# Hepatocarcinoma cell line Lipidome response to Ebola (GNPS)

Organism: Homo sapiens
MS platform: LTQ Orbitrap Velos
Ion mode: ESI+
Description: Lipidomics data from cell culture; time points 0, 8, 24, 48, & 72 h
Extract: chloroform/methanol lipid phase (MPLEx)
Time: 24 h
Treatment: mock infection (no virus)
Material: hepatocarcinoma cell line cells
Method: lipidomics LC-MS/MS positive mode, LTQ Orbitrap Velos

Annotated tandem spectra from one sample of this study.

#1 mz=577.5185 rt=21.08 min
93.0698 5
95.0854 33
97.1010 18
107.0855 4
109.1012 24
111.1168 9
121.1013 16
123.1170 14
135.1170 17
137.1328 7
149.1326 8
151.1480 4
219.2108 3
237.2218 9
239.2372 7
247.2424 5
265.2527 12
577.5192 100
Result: Ion formula C37H69O4+; adduct and structure open. Likely class: Glycerolipids.
Peak assignments: 93.0698 = C7H9+; 95.0854 = C7H11+; 97.1010 = C7H13+; 107.0855 = C8H11+; 109.1012 = C8H13+; 111.1168 = C8H15+; 121.1013 = C9H13+; 123.1170 = C9H15+; 135.1170 = C10H15+; 137.1328 = C10H17+; 149.1326 = C11H17+; 151.1480 = C11H19+; 219.2108 = C16H27+; 237.2218 = C16H29O+; 239.2372 = C16H31O+; 247.2424 = C18H31+; 265.2527 = C18H33O+; 577.5192 = C37H69O4+ precursor

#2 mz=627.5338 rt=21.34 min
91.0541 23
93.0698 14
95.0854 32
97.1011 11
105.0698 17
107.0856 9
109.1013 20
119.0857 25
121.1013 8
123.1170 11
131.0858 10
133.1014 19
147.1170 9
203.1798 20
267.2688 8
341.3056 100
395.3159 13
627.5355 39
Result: Likely formula C41H72O5 ([M+H-H2O]+, ion C41H71O4+). Likely class: Glycerolipids.
Peak assignments: 91.0541 = C7H7+; 93.0698 = C7H9+; 95.0854 = C7H11+; 97.1011 = C7H13+; 105.0698 = C8H9+; 107.0856 = C8H11+; 109.1013 = C8H13+; 119.0857 = C9H11+; 121.1013 = C9H13+; 123.1170 = C9H15+; 131.0858 = C10H11+; 133.1014 = C10H13+; 147.1170 = C11H15+; 203.1798 = C15H23+; 267.2688 = C18H35O+; 341.3056 = C21H41O3+; 395.3159 = C24H43O4+; 627.5355 = C41H71O4+ precursor

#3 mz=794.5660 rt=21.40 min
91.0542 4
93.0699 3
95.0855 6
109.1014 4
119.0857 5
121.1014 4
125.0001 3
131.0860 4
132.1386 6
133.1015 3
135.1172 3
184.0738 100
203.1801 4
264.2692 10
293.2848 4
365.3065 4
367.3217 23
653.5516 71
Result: Ion formula C45H81NO8P+; adduct and structure open. Likely class: Glycerophospholipids.
Peak assignments: 95.0855 = C7H11+; 109.1014 = C8H13+; 119.0857 = C9H11+; 132.1386 = C7H18NO+; 184.0738 = C5H15NO4P+; 203.1801 = C15H23+; 264.2692 = C18H34N+; 367.3217 = C23H43O3+; 653.5516 = C43H73O4+ (loss of C2H8NO4P)

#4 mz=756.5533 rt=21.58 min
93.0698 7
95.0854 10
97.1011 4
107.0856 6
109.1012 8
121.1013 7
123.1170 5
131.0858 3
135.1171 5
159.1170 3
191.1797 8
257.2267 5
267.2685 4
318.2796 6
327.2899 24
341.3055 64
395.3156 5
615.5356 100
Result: Lipid: PE 37:3 (C42H78NO8P, [M+H]+).
Peak assignments: 93.0698 = C7H9+; 95.0854 = C7H11+; 107.0856 = C8H11+; 109.1012 = C8H13+; 121.1013 = C9H13+; 123.1170 = C9H15+; 135.1171 = C10H15+; 191.1797 = C14H23+; 257.2267 = C19H29+; 318.2796 = C21H36NO+; 327.2899 = C20H39O3+; 341.3055 = C21H41O3+; 395.3156 = C24H43O4+; 615.5356 = C40H71O4+ (loss of C2H8NO4P)

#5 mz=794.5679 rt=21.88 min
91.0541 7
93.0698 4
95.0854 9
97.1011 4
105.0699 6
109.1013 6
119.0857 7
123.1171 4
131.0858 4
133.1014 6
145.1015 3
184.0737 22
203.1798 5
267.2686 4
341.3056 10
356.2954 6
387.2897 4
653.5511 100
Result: Ion formula C45H81NO8P+; adduct and structure open.
Peak assignments: 91.0541 = C7H7+; 93.0698 = C7H9+; 95.0854 = C7H11+; 97.1011 = C7H13+; 105.0699 = C8H9+; 109.1013 = C8H13+; 119.0857 = C9H11+; 131.0858 = C10H11+; 133.1014 = C10H13+; 184.0737 = C5H15NO4P+; 203.1798 = C15H23+; 267.2686 = C18H35O+; 341.3056 = C21H41O3+; 356.2954 = C24H38NO+; 387.2897 = C25H39O3+; 653.5511 = C43H73O4+ (loss of C2H8NO4P)

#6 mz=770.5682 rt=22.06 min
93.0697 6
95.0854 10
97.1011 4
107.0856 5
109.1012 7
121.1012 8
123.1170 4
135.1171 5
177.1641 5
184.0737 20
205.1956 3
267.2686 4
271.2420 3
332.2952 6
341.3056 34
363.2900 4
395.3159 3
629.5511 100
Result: Ion formula C43H81NO8P+; adduct and structure open. Likely class: Glycerophospholipids.
Peak assignments: 93.0697 = C7H9+; 95.0854 = C7H11+; 97.1011 = C7H13+; 107.0856 = C8H11+; 109.1012 = C8H13+; 121.1012 = C9H13+; 123.1170 = C9H15+; 135.1171 = C10H15+; 177.1641 = C13H21+; 184.0737 = C5H15NO4P+; 267.2686 = C18H35O+; 332.2952 = C22H38NO+; 341.3056 = C21H41O3+; 629.5511 = C41H73O4+ (loss of C2H8NO4P)

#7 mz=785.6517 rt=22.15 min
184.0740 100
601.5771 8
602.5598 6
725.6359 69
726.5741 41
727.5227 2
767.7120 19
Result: Fragments are those of a sphingomyelin. Mass fits SM 40:2;O2, C45H89N2O6P, as [M+H]+.
Peak assignments: 184.0740 = C5H15NO4P+; 725.6359 = C43H86N2O4P+ (loss of C2H4O2)

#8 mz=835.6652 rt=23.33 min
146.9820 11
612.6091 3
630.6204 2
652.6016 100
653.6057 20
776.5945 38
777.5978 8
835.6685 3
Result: [M+Na]+ of SM 42:2;O2, C47H93N2O6P.
Peak assignments: 146.9820 = C2H5NaO4P+; 776.5945 = C44H84NNaO6P+ (loss of C3H9N); 835.6685 = C47H93N2NaO6P+ precursor

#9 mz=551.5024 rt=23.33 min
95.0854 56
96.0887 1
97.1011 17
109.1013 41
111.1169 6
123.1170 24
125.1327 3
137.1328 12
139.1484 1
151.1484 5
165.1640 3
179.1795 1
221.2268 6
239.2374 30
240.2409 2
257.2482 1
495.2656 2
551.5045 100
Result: Ion formula C35H67O4+; adduct and structure open. Likely class: Glycerolipids.
Peak assignments: 95.0854 = C7H11+; 97.1011 = C7H13+; 109.1013 = C8H13+; 111.1169 = C8H15+; 123.1170 = C9H15+; 125.1327 = C9H17+; 137.1328 = C10H17+; 151.1484 = C11H19+; 165.1640 = C12H21+; 221.2268 = C16H29+; 239.2374 = C16H31O+; 551.5045 = C35H67O4+ precursor

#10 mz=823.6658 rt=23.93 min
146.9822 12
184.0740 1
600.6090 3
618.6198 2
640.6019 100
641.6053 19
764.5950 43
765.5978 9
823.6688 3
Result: Likely formula C46H93N2O6P ([M+Na]+, ion C46H93N2NaO6P+). Likely class: Sphingolipids.
Peak assignments: 146.9822 = C2H5NaO4P+; 764.5950 = C43H84NNaO6P+ (loss of C3H9N); 823.6688 = C46H93N2NaO6P+ precursor

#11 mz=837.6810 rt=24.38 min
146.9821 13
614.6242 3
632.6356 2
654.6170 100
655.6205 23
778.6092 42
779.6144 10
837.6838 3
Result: Likely formula C47H95N2O6P ([M+Na]+, ion C47H95N2NaO6P+). Likely class: Sphingolipids.
Peak assignments: 146.9821 = C2H5NaO4P+; 778.6092 = C44H86NNaO6P+ (loss of C3H9N); 837.6838 = C47H95N2NaO6P+ precursor

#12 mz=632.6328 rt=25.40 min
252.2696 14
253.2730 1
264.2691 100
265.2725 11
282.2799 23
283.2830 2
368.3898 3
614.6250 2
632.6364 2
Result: Level 3: Cer 18:1;O2/24:0 | C42H83NO3 | [M+H-H2O]+.
Peak assignments: 252.2696 = C17H34N+; 264.2691 = C18H34N+; 282.2799 = C18H36NO+; 632.6364 = C42H82NO2+ precursor

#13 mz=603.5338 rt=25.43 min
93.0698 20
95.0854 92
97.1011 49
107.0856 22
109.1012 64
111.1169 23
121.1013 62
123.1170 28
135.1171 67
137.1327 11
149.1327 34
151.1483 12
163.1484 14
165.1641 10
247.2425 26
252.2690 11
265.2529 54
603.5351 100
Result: Likely formula C39H72O5 ([M+H-H2O]+, ion C39H71O4+). Likely class: Glycerolipids.
Peak assignments: 93.0698 = C7H9+; 95.0854 = C7H11+; 97.1011 = C7H13+; 107.0856 = C8H11+; 109.1012 = C8H13+; 111.1169 = C8H15+; 121.1013 = C9H13+; 123.1170 = C9H15+; 135.1171 = C10H15+; 137.1327 = C10H17+; 149.1327 = C11H17+; 151.1483 = C11H19+; 163.1484 = C12H19+; 165.1641 = C12H21+; 247.2425 = C18H31+; 265.2529 = C18H33O+; 603.5351 = C39H71O4+ precursor

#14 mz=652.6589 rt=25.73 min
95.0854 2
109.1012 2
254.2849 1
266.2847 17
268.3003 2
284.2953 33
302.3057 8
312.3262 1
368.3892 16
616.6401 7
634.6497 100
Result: Cer 42:0;O2, C42H85NO3, [M+H]+ (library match). Only the total of carbons and double bonds is known. Class: ceramide.
Peak assignments: 95.0854 = C7H11+; 109.1012 = C8H13+; 254.2849 = C17H36N+; 266.2847 = C18H36N+; 268.3003 = C18H38N+; 284.2953 = C18H38NO+; 302.3057 = C18H40NO2+; 312.3262 = C20H42NO+; 368.3892 = C24H50NO+; 616.6401 = C42H82NO+ (loss of 2 H2O); 634.6497 = C42H84NO2+ (loss of H2O)

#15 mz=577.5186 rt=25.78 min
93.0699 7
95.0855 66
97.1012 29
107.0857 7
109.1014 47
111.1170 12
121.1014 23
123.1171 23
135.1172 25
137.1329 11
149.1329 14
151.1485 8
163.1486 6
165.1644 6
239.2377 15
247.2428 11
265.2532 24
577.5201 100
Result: Ion formula C37H69O4+; adduct and structure open. Likely class: Glycerolipids.
Peak assignments: 93.0699 = C7H9+; 95.0855 = C7H11+; 97.1012 = C7H13+; 107.0857 = C8H11+; 109.1014 = C8H13+; 111.1170 = C8H15+; 121.1014 = C9H13+; 123.1171 = C9H15+; 135.1172 = C10H15+; 137.1329 = C10H17+; 149.1329 = C11H17+; 151.1485 = C11H19+; 163.1486 = C12H19+; 165.1644 = C12H21+; 239.2377 = C16H31O+; 247.2428 = C18H31+; 265.2532 = C18H33O+; 577.5201 = C37H69O4+ precursor

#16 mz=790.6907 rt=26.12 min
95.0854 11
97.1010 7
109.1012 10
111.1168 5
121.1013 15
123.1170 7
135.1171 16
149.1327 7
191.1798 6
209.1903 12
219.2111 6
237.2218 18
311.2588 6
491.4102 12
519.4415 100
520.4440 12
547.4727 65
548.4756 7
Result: Level 3: TG 46:3 | C49H88O6 | [M+NH4]+.
Peak assignments: 95.0854 = C7H11+; 97.1010 = C7H13+; 109.1012 = C8H13+; 111.1168 = C8H15+; 121.1013 = C9H13+; 123.1170 = C9H15+; 135.1171 = C10H15+; 149.1327 = C11H17+; 191.1798 = C14H23+; 209.1903 = C14H25O+; 219.2111 = C16H27+; 237.2218 = C16H29O+; 311.2588 = C19H35O3+; 491.4102 = C31H55O4+; 519.4415 = C33H59O4+; 547.4727 = C35H63O4+

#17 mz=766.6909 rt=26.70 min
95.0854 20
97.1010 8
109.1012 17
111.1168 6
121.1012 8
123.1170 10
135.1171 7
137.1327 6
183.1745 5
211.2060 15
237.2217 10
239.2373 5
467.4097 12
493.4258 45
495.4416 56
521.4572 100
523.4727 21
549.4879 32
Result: triacylglycerol; TG 44:1; C47H88O6; [M+NH4]+.
Peak assignments: 95.0854 = C7H11+; 97.1010 = C7H13+; 109.1012 = C8H13+; 111.1168 = C8H15+; 121.1012 = C9H13+; 123.1170 = C9H15+; 135.1171 = C10H15+; 137.1327 = C10H17+; 183.1745 = C12H23O+; 211.2060 = C14H27O+; 237.2217 = C16H29O+; 239.2373 = C16H31O+; 467.4097 = C29H55O4+; 493.4258 = C31H57O4+; 495.4416 = C31H59O4+; 521.4572 = C33H61O4+; 523.4727 = C33H63O4+; 549.4879 = C35H65O4+

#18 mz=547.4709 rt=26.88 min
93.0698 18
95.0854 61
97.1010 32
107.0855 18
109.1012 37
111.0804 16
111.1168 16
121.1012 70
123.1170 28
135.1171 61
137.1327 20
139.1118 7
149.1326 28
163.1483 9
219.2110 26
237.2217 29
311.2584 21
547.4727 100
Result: Ion formula C35H63O4+; adduct and structure open. Likely class: Glycerolipids.
Peak assignments: 93.0698 = C7H9+; 95.0854 = C7H11+; 97.1010 = C7H13+; 107.0855 = C8H11+; 109.1012 = C8H13+; 111.0804 = C7H11O+; 111.1168 = C8H15+; 121.1012 = C9H13+; 123.1170 = C9H15+; 135.1171 = C10H15+; 137.1327 = C10H17+; 139.1118 = C9H15O+; 149.1326 = C11H17+; 163.1483 = C12H19+; 219.2110 = C16H27+; 237.2217 = C16H29O+; 311.2584 = C19H35O3+; 547.4727 = C35H63O4+ precursor

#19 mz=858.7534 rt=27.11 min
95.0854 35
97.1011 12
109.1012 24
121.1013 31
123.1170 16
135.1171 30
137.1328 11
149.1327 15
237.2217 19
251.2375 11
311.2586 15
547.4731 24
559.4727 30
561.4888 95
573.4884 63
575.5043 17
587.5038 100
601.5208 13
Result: triacylglycerol; TG 51:4; C54H96O6; [M+NH4]+.
Peak assignments: 95.0854 = C7H11+; 97.1011 = C7H13+; 109.1012 = C8H13+; 121.1013 = C9H13+; 123.1170 = C9H15+; 135.1171 = C10H15+; 137.1328 = C10H17+; 149.1327 = C11H17+; 237.2217 = C16H29O+; 251.2375 = C17H31O+; 311.2586 = C19H35O3+; 547.4731 = C35H63O4+; 559.4727 = C36H63O4+; 561.4888 = C36H65O4+; 573.4884 = C37H65O4+; 575.5043 = C37H67O4+; 587.5038 = C38H67O4+; 601.5208 = C39H69O4+

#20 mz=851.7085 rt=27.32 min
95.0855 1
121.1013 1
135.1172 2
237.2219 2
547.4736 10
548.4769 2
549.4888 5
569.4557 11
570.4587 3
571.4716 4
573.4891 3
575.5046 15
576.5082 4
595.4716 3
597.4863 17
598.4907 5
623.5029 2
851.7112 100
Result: Likely formula C53H96O6 ([M+Na]+, ion C53H96NaO6+). Likely class: Glycerolipids.
Peak assignments: 95.0855 = C7H11+; 121.1013 = C9H13+; 135.1172 = C10H15+; 237.2219 = C16H29O+; 547.4736 = C35H63O4+; 549.4888 = C35H65O4+; 573.4891 = C37H65O4+; 575.5046 = C37H67O4+; 595.4716 = C37H64NaO4+; 623.5029 = C39H68NaO4+; 851.7112 = C53H96NaO6+ precursor
